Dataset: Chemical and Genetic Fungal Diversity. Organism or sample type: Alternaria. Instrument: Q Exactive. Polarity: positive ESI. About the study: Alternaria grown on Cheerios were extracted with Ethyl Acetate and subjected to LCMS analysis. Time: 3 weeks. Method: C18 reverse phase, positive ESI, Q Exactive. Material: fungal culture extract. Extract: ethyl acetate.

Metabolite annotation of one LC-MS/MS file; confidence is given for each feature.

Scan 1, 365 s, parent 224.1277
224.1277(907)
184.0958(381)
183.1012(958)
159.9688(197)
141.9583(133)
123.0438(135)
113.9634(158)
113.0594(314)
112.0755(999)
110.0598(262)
The ion is C12H18NO3+. Estimated probability 0.97.

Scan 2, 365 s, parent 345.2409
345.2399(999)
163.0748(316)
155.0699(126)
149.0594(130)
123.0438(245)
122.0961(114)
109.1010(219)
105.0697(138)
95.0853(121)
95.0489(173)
Tentative composition C22H33O3+. Estimated probability 0.76.

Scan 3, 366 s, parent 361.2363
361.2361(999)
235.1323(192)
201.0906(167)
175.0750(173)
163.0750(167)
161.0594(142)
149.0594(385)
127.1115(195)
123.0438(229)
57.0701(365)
Fragment formulas: 149.0594 C9H9O2+, 123.0438 C7H7O2+, 57.0701 C4H9+. The ion is C22H33O4+. Estimated probability 1.00.

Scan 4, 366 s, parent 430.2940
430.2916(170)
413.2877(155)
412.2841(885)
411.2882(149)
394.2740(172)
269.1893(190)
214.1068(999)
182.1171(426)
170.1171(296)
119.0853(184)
[M+H]+ of C26H39NO4; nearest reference CCC(C)c1c(O)c(C(=O)C2C3C(C)CC(C)CC3C=CC2C2(C)OC2C)c(O)n1C, or a close isomer.

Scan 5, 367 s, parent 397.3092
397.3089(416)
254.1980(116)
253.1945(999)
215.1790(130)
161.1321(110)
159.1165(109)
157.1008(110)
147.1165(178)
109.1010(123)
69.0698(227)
The ion is C27H41O2+. Estimated probability 1.00.

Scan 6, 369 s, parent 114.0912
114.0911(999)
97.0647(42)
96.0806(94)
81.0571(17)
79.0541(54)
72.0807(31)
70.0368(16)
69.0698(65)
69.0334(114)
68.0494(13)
The ion is C6H12NO+. Estimated probability 1.00.

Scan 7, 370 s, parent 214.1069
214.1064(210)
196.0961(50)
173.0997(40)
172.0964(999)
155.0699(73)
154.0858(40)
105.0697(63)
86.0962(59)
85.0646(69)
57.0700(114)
Fragment formulas: 172.0964 C8H14NO3+, 57.0700 C4H9+. The ion is C10H16NO4+. Estimated probability 1.00.

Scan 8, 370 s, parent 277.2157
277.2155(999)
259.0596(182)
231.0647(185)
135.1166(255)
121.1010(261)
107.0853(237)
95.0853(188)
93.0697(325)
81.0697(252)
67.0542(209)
Fragments: 135.1166 C10H15+, 121.1010 C9H13+, 93.0697 C7H9+, 81.0697 C6H9+. The ion is C18H29O2+. Possibly formed in the source. Estimated probability 1.00.

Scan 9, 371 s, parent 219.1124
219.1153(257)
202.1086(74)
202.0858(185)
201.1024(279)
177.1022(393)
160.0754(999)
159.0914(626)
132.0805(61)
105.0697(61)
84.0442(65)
Assigned ions: 201.1024 C12H13N2O+, 177.1022 C10H13N2O+, 160.0754 C10H10NO+, 159.0914 C10H11N2+. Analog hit: C5:0 Serotonin | CCCCC(=O)NCCc1c[nH]c2ccc(O)cc12 | [M+H]+ | delta -42.0470 | -C3H6. So [M+H]+ of C12H14N2O2. The formula is firmer than the structure.

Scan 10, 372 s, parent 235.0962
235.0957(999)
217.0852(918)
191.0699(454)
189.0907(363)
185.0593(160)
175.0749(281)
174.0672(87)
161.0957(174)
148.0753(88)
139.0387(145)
Likely formula C13H14O4 ([M+H]+, ion C13H15O4+). Estimated probability 0.83.

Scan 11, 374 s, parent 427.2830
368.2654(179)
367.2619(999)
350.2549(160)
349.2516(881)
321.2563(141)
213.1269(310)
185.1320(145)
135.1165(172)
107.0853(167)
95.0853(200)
Assigned ions: 367.2619 C25H35O2+, 349.2516 C25H33O+, 213.1269 C15H17O+, 95.0853 C7H11+. The ion is C27H39O4+. Estimated probability 0.99.

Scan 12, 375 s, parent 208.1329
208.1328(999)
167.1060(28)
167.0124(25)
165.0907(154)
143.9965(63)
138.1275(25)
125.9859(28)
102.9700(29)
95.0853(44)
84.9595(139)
The ion is C12H18NO2+. Another ion of the same compound would help confirm this. Estimated probability 0.98.
